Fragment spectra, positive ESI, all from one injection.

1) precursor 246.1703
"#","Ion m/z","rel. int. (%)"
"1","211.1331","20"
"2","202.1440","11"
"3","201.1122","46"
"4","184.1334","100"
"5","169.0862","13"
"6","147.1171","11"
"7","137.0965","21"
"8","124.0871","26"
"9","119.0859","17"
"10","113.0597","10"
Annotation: Composition C12H24NO4+; not identified further. tR 2.6 min.
Peak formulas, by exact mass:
  113.0597 = C6H9O2+ (loss of C6H15NO2)
  119.0859 = C9H11+ (loss of C3H13NO4)
  137.0965 = C9H13O+ (loss of C3H11NO3)
  147.1171 = C11H15+ (loss of CH9NO4)
  169.0862 = C9H13O3+ (loss of C3H11NO)
  184.1334 = C10H18NO2+ (loss of C2H6O2)
  201.1122 = C10H17O4+ (loss of C2H7N)
  202.1440 = C10H20NO3+ (loss of C2H4O)
  211.1331 = C12H19O3+ (loss of H2O + NH3)

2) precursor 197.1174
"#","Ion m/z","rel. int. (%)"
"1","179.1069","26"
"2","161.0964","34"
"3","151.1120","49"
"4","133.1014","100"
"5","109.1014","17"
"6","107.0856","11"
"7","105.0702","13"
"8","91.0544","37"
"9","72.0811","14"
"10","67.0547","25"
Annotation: Composition C11H17O3+; not identified further. tR 2.6 min.
Ranked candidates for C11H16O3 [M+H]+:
  Loliolide, CC1(C)CC(O)CC2(C)OC(=O)C=C12, p=0.26
  1-oxacyclododec-9-ene-2,12-dione, O=C1CC=CCCCCCCC(=O)O1, p=0.04
  not listed, p=0.70
Peak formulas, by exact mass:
  67.0547 = C5H7+ (loss of C6H10O3)
  91.0544 = C7H7+ (loss of C4H10O3)
  105.0702 = C8H9+ (loss of C3H8O3)
  107.0856 = C8H11+ (loss of C3H6O3)
  109.1014 = C8H13+ (loss of C3H4O3)
  133.1014 = C10H13+ (loss of CH2O2 + H2O)
  151.1120 = C10H15O+ (loss of CH2O2)
  161.0964 = C11H13O+ (loss of 2 H2O)
  179.1069 = C11H15O2+ (loss of H2O)

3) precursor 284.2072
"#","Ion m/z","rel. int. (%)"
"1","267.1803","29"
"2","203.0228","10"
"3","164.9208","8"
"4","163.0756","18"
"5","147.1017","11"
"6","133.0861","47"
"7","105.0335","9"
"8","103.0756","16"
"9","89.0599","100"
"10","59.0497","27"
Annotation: C12H30NO6+; most likely C12H26O6 as [M+NH4]+. No structure assigned. Likely class: Organooxygen compounds. tR 2.2 min.
Ranked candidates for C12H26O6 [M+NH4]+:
  CC(CO)OCC(C)OCCOCCOCCO (in silico), p=0.05
  CC(O)COC(C)COCCOCCOCCO (in silico), p=0.05
  COCCOCCOCCOCCOC(C)CO, p=0.03
  not listed, p=0.87
Peak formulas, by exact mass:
  59.0497 = C3H7O+
  89.0599 = C4H9O2+ (loss of C8H21NO4)
  103.0756 = C5H11O2+ (loss of C7H19NO4)
  105.0335 = C7H5O+ (loss of C5H25NO5)
  133.0861 = C6H13O3+ (loss of C6H17NO3)
  147.1017 = C7H15O3+ (loss of C5H15NO3)
  267.1803 = C12H27O6+ (loss of NH3)

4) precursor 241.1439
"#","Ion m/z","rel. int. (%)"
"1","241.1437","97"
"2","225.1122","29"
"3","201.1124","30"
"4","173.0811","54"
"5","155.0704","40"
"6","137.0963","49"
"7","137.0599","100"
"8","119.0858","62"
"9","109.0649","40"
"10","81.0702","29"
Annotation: Composition C13H21O4+; not identified further. tR 2.7 min.
Peak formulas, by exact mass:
  81.0702 = C6H9+ (loss of C7H12O4)
  109.0649 = C7H9O+ (loss of C6H12O3)
  119.0858 = C9H11+ (loss of C4H10O4)
  137.0599 = C8H9O2+ (loss of C5H12O2)
  137.0963 = C9H13O+ (loss of C4H8O3)
  155.0704 = C8H11O3+ (loss of C5H10O)
  173.0811 = C8H13O4+ (loss of C5H8)
  201.1124 = C10H17O4+ (loss of C3H4)
  225.1122 = C12H17O4+ (loss of CH4)
  241.1437 = precursor

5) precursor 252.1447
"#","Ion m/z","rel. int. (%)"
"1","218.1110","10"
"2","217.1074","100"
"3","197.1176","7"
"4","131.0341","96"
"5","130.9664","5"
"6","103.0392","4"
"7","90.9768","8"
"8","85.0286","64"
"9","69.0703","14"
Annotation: C10H22NO6+; most likely C10H18O6 as [M+NH4]+. No structure assigned. tR 2.0 min.
Peak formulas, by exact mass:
  69.0703 = C5H9+ (loss of C5H13NO6)
  85.0286 = C4H5O2+ (loss of C6H17NO4)
  103.0392 = C4H7O3+ (loss of C6H15NO3)
  131.0341 = C5H7O4+ (loss of C5H15NO2)
  217.1074 = C10H17O5+ (loss of H2O + NH3)

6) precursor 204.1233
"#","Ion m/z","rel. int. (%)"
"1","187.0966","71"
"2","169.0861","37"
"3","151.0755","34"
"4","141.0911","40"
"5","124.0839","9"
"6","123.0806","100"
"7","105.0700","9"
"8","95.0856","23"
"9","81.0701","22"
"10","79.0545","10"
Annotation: Composition C9H18NO4+; not identified further. tR 2.3 min.
Peak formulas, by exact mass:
  79.0545 = C6H7+ (loss of C3H11NO4)
  81.0701 = C6H9+ (loss of C3H9NO4)
  95.0856 = C7H11+ (loss of C2H7NO4)
  105.0700 = C8H9+ (loss of CH9NO4)
  123.0806 = C8H11O+ (loss of CH7NO3)
  141.0911 = C8H13O2+ (loss of CH5NO2)
  151.0755 = C9H11O2+ (loss of 2 H2O + NH3)
  169.0861 = C9H13O3+ (loss of H2O + NH3)
  187.0966 = C9H15O4+ (loss of NH3)

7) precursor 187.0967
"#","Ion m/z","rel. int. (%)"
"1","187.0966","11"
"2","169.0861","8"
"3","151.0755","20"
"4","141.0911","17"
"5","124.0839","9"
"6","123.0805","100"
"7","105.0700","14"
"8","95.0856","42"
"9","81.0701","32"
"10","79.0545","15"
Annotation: Composition C9H15O4+; not identified further. tR 2.3 min.
Peak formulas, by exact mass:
  79.0545 = C6H7+ (loss of C3H8O4)
  81.0701 = C6H9+ (loss of C3H6O4)
  95.0856 = C7H11+ (loss of C2H4O4)
  105.0700 = C8H9+ (loss of CH6O4)
  123.0805 = C8H11O+ (loss of CH2O2 + H2O)
  141.0911 = C8H13O2+ (loss of CH2O2)
  151.0755 = C9H11O2+ (loss of 2 H2O)
  169.0861 = C9H13O3+ (loss of H2O)
  187.0966 = precursor

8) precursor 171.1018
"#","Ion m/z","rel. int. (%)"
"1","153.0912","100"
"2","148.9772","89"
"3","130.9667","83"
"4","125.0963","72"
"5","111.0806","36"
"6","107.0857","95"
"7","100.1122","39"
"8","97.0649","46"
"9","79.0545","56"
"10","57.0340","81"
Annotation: C9H15O3+; most likely C9H14O3 as [M+H]+. No structure assigned. tR 1.9 min.
Peak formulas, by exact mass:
  57.0340 = C3H5O+ (loss of C6H10O2)
  79.0545 = C6H7+ (loss of C3H8O3)
  97.0649 = C6H9O+ (loss of C3H6O2)
  107.0857 = C8H11+ (loss of CH2O2 + H2O)
  111.0806 = C7H11O+ (loss of C2H4O2)
  125.0963 = C8H13O+ (loss of CH2O2)
  153.0912 = C9H13O2+ (loss of H2O)

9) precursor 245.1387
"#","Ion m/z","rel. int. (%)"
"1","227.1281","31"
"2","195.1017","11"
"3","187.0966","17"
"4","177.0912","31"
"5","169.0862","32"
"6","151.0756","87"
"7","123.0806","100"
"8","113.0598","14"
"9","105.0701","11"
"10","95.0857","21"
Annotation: C12H21O5+; most likely C12H20O5 as [M+H]+. No structure assigned. tR 2.3 min.
Peak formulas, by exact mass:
  95.0857 = C7H11+ (loss of C5H10O5)
  105.0701 = C8H9+ (loss of C4H12O5)
  113.0598 = C6H9O2+ (loss of C6H12O3)
  123.0806 = C8H11O+ (loss of C4H10O4)
  151.0756 = C9H11O2+ (loss of C3H10O3)
  169.0862 = C9H13O3+ (loss of C3H8O2)
  177.0912 = C11H13O2+ (loss of CH8O3)
  187.0966 = C9H15O4+ (loss of C3H6O)
  195.1017 = C11H15O3+ (loss of CH6O2)
  227.1281 = C12H19O4+ (loss of H2O)

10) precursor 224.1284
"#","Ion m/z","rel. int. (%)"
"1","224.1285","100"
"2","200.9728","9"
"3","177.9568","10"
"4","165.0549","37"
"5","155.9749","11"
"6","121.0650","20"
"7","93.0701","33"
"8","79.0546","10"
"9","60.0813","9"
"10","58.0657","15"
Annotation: Composition C12H18NO3+; not identified further. tR 2.5 min.
Peak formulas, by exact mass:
  58.0657 = C3H8N+ (loss of C9H10O3)
  60.0813 = C3H10N+ (loss of C9H8O3)
  79.0546 = C6H7+ (loss of C6H11NO3)
  93.0701 = C7H9+ (loss of C5H9NO3)
  121.0650 = C8H9O+ (loss of C4H9NO2)
  165.0549 = C9H9O3+ (loss of C3H9N)
  224.1285 = precursor

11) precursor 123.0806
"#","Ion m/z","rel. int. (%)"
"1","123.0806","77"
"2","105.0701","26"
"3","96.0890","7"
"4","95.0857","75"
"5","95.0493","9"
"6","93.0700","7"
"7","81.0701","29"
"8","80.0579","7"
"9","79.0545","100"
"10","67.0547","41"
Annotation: Composition C8H11O+; not identified further. tR 2.3 min.
Peak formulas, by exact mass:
  67.0547 = C5H7+ (loss of C3H4O)
  79.0545 = C6H7+ (loss of C2H4O)
  81.0701 = C6H9+ (loss of C2H2O)
  93.0700 = C7H9+ (loss of CH2O)
  95.0493 = C6H7O+ (loss of C2H4)
  95.0857 = C7H11+ (loss of CO)
  105.0701 = C8H9+ (loss of H2O)
  123.0806 = precursor

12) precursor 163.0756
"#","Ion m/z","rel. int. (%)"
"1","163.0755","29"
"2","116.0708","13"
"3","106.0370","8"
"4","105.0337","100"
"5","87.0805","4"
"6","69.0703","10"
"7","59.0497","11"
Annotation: Composition C10H11O2+; not identified further. tR 2.3 min.
Ranked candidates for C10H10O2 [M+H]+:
  Benzoylacetone, CC(=O)CC(=O)c1ccccc1, p=0.29
  Allyl benzoate, C=CCOC(=O)c1ccccc1, p=0.10
  not listed, p=0.61
Peak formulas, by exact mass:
  59.0497 = C3H7O+ (loss of C7H4O)
  105.0337 = C7H5O+ (loss of C3H6O)
  163.0755 = precursor

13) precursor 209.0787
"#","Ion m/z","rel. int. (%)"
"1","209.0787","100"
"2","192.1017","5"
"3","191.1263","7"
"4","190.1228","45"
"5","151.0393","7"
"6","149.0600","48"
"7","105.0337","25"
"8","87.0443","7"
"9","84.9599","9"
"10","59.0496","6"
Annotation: C9H14NaO4+; most likely C9H14O4 as [M+Na]+. No structure assigned. Another ion of the same compound would help confirm this. tR 2.1 min.
Peak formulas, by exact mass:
  59.0496 = C3H7O+ (loss of C6H7NaO3)
  87.0443 = C4H7O2+ (loss of C5H7NaO2)
  105.0337 = C7H5O+ (loss of C2H9NaO3)
  149.0600 = C9H9O2+ (loss of H5NaO2)
  209.0787 = precursor

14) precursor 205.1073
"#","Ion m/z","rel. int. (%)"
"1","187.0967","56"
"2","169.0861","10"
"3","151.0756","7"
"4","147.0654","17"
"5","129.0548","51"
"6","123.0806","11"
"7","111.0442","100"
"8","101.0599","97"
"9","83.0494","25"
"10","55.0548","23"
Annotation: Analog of adipic acid (O=C(O)CCCCC(=O)O); mass difference +58.0419, +C3H6O. Formula C9H16O5, [M+H]+. The scaffold is a hypothesis. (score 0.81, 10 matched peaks). tR 2.2 min.
Peak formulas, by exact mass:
  55.0548 = C4H7+ (loss of C5H10O5)
  83.0494 = C5H7O+ (loss of C4H10O4)
  101.0599 = C5H9O2+ (loss of C4H8O3)
  111.0442 = C6H7O2+ (loss of C3H10O3)
  129.0548 = C6H9O3+ (loss of C3H8O2)
  147.0654 = C6H11O4+ (loss of C3H6O)
  169.0861 = C9H13O3+ (loss of 2 H2O)
  187.0967 = C9H15O4+ (loss of H2O)

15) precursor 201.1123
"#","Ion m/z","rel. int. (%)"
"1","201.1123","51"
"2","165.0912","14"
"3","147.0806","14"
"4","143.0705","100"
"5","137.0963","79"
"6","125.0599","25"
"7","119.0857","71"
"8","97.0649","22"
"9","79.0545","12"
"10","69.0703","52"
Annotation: Composition C10H17O4+; not identified further. Possibly formed in the source. tR 2.6 min.
Peak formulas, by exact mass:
  69.0703 = C5H9+ (loss of C5H8O4)
  79.0545 = C6H7+ (loss of C4H10O4)
  97.0649 = C6H9O+ (loss of C4H8O3)
  119.0857 = C9H11+ (loss of CH6O4)
  125.0599 = C7H9O2+ (loss of C3H8O2)
  137.0963 = C9H13O+ (loss of CH2O2 + H2O)
  143.0705 = C7H11O3+ (loss of C3H6O)
  147.0806 = C10H11O+ (loss of 3 H2O)
  165.0912 = C10H13O2+ (loss of 2 H2O)
  201.1123 = precursor

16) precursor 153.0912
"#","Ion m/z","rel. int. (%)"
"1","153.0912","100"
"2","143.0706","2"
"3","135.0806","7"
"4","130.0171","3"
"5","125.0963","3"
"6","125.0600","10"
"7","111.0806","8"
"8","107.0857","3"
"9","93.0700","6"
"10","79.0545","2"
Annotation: Composition C9H13O2+; not identified further. tR 2.6 min.
Peak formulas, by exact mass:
  79.0545 = C6H7+ (loss of C3H6O2)
  93.0700 = C7H9+ (loss of C2H4O2)
  107.0857 = C8H11+ (loss of CH2O2)
  111.0806 = C7H11O+ (loss of C2H2O)
  125.0600 = C7H9O2+ (loss of C2H4)
  125.0963 = C8H13O+ (loss of CO)
  135.0806 = C9H11O+ (loss of H2O)
  153.0912 = precursor

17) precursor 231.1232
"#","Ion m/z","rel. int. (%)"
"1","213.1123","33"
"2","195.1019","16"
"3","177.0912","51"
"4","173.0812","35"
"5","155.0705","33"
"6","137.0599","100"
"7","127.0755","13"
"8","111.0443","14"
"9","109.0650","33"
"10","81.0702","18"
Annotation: C11H19O5+; most likely C11H18O5 as [M+H]+. No structure assigned. tR 2.0 min.
Peak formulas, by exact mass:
  81.0702 = C6H9+ (loss of C5H10O5)
  109.0650 = C7H9O+ (loss of C4H10O4)
  111.0443 = C6H7O2+ (loss of C5H12O3)
  127.0755 = C7H11O2+ (loss of C4H8O3)
  137.0599 = C8H9O2+ (loss of C3H10O3)
  155.0705 = C8H11O3+ (loss of C3H8O2)
  173.0812 = C8H13O4+ (loss of C3H6O)
  177.0912 = C11H13O2+ (loss of 3 H2O)
  195.1019 = C11H15O3+ (loss of 2 H2O)
  213.1123 = C11H17O4+ (loss of H2O)

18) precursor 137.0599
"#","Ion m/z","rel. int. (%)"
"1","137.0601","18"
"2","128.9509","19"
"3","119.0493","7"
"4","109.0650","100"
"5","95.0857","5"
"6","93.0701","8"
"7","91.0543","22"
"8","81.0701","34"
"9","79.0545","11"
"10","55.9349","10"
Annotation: Composition C8H9O2+; not identified further. tR 2.1 min.
Peak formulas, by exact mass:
  79.0545 = C6H7+ (loss of C2H2O2)
  81.0701 = C6H9+ (loss of C2O2)
  91.0543 = C7H7+ (loss of CH2O2)
  93.0701 = C7H9+ (loss of CO2)
  109.0650 = C7H9O+ (loss of CO)
  119.0493 = C8H7O+ (loss of H2O)
  137.0601 = precursor

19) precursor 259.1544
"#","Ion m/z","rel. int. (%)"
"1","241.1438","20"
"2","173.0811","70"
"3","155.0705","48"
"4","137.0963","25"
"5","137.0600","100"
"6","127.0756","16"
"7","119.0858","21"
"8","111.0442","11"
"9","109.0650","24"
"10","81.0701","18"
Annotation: Composition C13H23O5+; not identified further. tR 2.7 min.
Peak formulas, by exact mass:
  81.0701 = C6H9+ (loss of C7H14O5)
  109.0650 = C7H9O+ (loss of C6H14O4)
  111.0442 = C6H7O2+ (loss of C7H16O3)
  119.0858 = C9H11+ (loss of C4H12O5)
  127.0756 = C7H11O2+ (loss of C6H12O3)
  137.0600 = C8H9O2+ (loss of C5H14O3)
  137.0963 = C9H13O+ (loss of C4H10O4)
  155.0705 = C8H11O3+ (loss of C5H12O2)
  173.0811 = C8H13O4+ (loss of C5H10O)
  241.1438 = C13H21O4+ (loss of H2O)

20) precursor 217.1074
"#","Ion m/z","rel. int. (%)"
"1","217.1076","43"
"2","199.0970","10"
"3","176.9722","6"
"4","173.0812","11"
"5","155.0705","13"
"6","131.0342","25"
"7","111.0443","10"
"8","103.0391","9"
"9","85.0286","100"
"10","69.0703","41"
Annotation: Composition C10H17O5+; not identified further. tR 2.0 min.
Peak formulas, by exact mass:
  69.0703 = C5H9+ (loss of C5H8O5)
  85.0286 = C4H5O2+ (loss of C6H12O3)
  103.0391 = C4H7O3+ (loss of C6H10O2)
  111.0443 = C6H7O2+ (loss of C4H10O3)
  131.0342 = C5H7O4+ (loss of C5H10O)
  155.0705 = C8H11O3+ (loss of C2H6O2)
  173.0812 = C8H13O4+ (loss of C2H4O)
  199.0970 = C10H15O4+ (loss of H2O)
  217.1076 = precursor

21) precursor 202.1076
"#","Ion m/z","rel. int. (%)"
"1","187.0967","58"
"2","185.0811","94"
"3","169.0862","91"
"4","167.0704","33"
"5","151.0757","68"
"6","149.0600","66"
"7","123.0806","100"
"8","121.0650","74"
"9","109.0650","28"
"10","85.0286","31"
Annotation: Composition C9H16NO4+; not identified further. tR 2.0 min.
Peak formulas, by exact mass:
  85.0286 = C4H5O2+ (loss of C5H11NO2)
  109.0650 = C7H9O+ (loss of C2H7NO3)
  121.0650 = C8H9O+ (loss of CH7NO3)
  123.0806 = C8H11O+ (loss of CH5NO3)
  149.0600 = C9H9O2+ (loss of 2 H2O + NH3)
  167.0704 = C9H11O3+ (loss of H2O + NH3)
  185.0811 = C9H13O4+ (loss of NH3)

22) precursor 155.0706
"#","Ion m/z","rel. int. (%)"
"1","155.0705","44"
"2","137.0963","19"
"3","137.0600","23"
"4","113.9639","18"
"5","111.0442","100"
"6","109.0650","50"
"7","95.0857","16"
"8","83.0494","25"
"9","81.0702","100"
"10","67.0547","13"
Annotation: Composition C8H11O3+; not identified further. tR 2.7 min.
Peak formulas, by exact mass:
  67.0547 = C5H7+ (loss of C3H4O3)
  81.0702 = C6H9+ (loss of C2H2O3)
  83.0494 = C5H7O+ (loss of C3H4O2)
  109.0650 = C7H9O+ (loss of CH2O2)
  111.0442 = C6H7O2+ (loss of C2H4O)
  137.0600 = C8H9O2+ (loss of H2O)
  155.0705 = precursor

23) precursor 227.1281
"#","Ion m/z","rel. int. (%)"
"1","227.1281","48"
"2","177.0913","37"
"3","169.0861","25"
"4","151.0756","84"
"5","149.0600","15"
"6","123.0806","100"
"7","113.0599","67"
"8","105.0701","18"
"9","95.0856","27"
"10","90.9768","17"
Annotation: Composition C12H19O4+; not identified further. tR 2.3 min.
Peak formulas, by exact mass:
  95.0856 = C7H11+ (loss of C5H8O4)
  105.0701 = C8H9+ (loss of C4H10O4)
  113.0599 = C6H9O2+ (loss of C6H10O2)
  123.0806 = C8H11O+ (loss of C4H8O3)
  149.0600 = C9H9O2+ (loss of C3H10O2)
  151.0756 = C9H11O2+ (loss of C3H8O2)
  169.0861 = C9H13O3+ (loss of C3H6O)
  177.0913 = C11H13O2+ (loss of CH6O2)
  227.1281 = precursor

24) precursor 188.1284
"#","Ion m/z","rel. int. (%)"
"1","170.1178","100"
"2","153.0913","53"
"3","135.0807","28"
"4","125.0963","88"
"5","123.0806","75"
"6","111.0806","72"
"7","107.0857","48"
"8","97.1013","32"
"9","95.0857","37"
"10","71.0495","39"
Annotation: Composition C9H18NO3+; not identified further. tR 2.4 min.
Peak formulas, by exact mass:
  71.0495 = C4H7O+ (loss of C5H11NO2)
  95.0857 = C7H11+ (loss of C2H7NO3)
  97.1013 = C7H13+ (loss of C2H5NO3)
  107.0857 = C8H11+ (loss of CH7NO3)
  111.0806 = C7H11O+ (loss of C2H7NO2)
  123.0806 = C8H11O+ (loss of CH7NO2)
  125.0963 = C8H13O+ (loss of CH5NO2)
  135.0807 = C9H11O+ (loss of 2 H2O + NH3)
  153.0913 = C9H13O2+ (loss of H2O + NH3)
  170.1178 = C9H16NO2+ (loss of H2O)

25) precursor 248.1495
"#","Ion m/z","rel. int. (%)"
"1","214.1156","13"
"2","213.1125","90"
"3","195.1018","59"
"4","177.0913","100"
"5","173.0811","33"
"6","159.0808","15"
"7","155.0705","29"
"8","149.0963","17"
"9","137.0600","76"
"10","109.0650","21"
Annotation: C11H22NO5+; most likely C11H18O5 as [M+NH4]+. No structure assigned. tR 2.1 min.
Peak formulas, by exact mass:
  109.0650 = C7H9O+ (loss of C4H13NO4)
  137.0600 = C8H9O2+ (loss of C3H13NO3)
  149.0963 = C10H13O+ (loss of CH9NO4)
  155.0705 = C8H11O3+ (loss of C3H11NO2)
  159.0808 = C11H11O+ (loss of H11NO4)
  173.0811 = C8H13O4+ (loss of C3H9NO)
  177.0913 = C11H13O2+ (loss of H9NO3)
  195.1018 = C11H15O3+ (loss of 2 H2O + NH3)
  213.1125 = C11H17O4+ (loss of H2O + NH3)

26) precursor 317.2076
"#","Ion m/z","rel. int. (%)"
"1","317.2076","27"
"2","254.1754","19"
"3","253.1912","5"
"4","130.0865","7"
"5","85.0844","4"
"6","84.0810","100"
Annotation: C15H29N2O5+; most likely C15H28N2O5 as [M+H]+. No structure assigned. Likely class: Carboxylic acids and derivatives. tR 2.2 min.
Ranked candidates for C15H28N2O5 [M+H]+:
  9-[[(5S)-5-amino-5-carboxypentyl]amino]-9-oxononanoic acid, NC(CCCCNC(=O)CCCCCCCC(=O)O)C(=O)O, p=0.34
  9-[[(1S)-5-amino-1-carboxypentyl]amino]-9-oxononanoic acid, NCCCCC(NC(=O)CCCCCCCC(=O)O)C(=O)O (in silico), p=0.13
  not listed, p=0.53
Peak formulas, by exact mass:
  84.0810 = C5H10N+
  130.0865 = C6H12NO2+ (loss of C9H17NO3)
  253.1912 = C14H25N2O2+ (loss of CH2O2 + H2O)
  254.1754 = C14H24NO3+ (loss of CH5NO2)
  317.2076 = precursor

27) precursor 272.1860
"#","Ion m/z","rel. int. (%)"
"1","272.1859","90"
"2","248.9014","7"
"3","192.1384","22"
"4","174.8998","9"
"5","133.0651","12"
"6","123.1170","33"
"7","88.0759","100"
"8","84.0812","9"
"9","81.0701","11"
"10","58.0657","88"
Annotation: C14H26NO4+; most likely C14H25NO4 as [M+H]+. No structure assigned. tR 2.1 min.
Ranked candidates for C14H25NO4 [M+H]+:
  CC1(C)CC(OC(=O)CCCC(=O)O)CC(C)(C)N1, p=0.33
  COC(=O)CCC(=O)OC1CC(C)(C)NC(C)(C)C1, p=0.23
  CC(CC(=O)OC1CC(C)(C)NC(C)(C)C1)C(=O)O, p=0.05
  not listed, p=0.39
Peak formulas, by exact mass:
  58.0657 = C3H8N+
  81.0701 = C6H9+ (loss of C8H17NO4)
  84.0812 = C5H10N+ (loss of C9H16O4)
  88.0759 = C4H10NO+ (loss of C10H16O3)
  123.1170 = C9H15+ (loss of C5H11NO4)
  133.0651 = C9H9O+ (loss of C5H17NO3)
  192.1384 = C12H18NO+ (loss of C2H8O3)
  272.1859 = precursor

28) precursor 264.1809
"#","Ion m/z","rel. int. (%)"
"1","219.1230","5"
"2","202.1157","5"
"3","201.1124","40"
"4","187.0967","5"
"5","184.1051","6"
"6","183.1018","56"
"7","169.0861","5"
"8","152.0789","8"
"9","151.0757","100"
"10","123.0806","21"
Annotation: C12H26NO5+; most likely C12H22O5 as [M+NH4]+. No structure assigned. tR 2.5 min.
Peak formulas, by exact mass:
  123.0806 = C8H11O+ (loss of C4H15NO4)
  151.0757 = C9H11O2+ (loss of C3H15NO3)
  169.0861 = C9H13O3+ (loss of C3H13NO2)
  183.1018 = C10H15O3+ (loss of C2H11NO2)
  187.0967 = C9H15O4+ (loss of C3H11NO)
  201.1124 = C10H17O4+ (loss of C2H9NO)
  219.1230 = C10H19O5+ (loss of C2H7N)

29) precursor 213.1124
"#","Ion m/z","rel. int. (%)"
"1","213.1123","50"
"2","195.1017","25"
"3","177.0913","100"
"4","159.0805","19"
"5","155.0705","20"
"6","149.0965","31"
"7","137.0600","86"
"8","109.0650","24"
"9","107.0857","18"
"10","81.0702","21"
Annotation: Composition C11H17O4+; not identified further. Possibly an in-source product of scan 25. tR 2.1 min.
Peak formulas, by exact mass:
  81.0702 = C6H9+ (loss of C5H8O4)
  107.0857 = C8H11+ (loss of C3H6O4)
  109.0650 = C7H9O+ (loss of C4H8O3)
  137.0600 = C8H9O2+ (loss of C3H8O2)
  149.0965 = C10H13O+ (loss of CH2O2 + H2O)
  155.0705 = C8H11O3+ (loss of C3H6O)
  159.0805 = C11H11O+ (loss of 3 H2O)
  177.0913 = C11H13O2+ (loss of 2 H2O)
  195.1017 = C11H15O3+ (loss of H2O)
  213.1123 = precursor

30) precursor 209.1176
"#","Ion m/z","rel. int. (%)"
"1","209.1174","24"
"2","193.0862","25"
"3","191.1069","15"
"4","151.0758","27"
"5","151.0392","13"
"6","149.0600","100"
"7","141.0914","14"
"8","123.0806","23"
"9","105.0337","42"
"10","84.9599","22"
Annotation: Composition C12H17O3+; not identified further. tR 2.7 min.
Peak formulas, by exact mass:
  105.0337 = C7H5O+ (loss of C5H12O2)
  123.0806 = C8H11O+ (loss of C4H6O2)
  141.0914 = C8H13O2+ (loss of C4H4O)
  149.0600 = C9H9O2+ (loss of C3H8O)
  151.0392 = C8H7O3+ (loss of C4H10)
  151.0758 = C9H11O2+ (loss of C3H6O)
  191.1069 = C12H15O2+ (loss of H2O)
  193.0862 = C11H13O3+ (loss of CH4)
  209.1174 = precursor

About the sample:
Organism: Mus musculus
MS platform: Q Exactive
This injection: method: C18 positive mode DDA Q Exactive; material: serum
Data set: Maternal Infant Mouse Antibiotics
MassIVE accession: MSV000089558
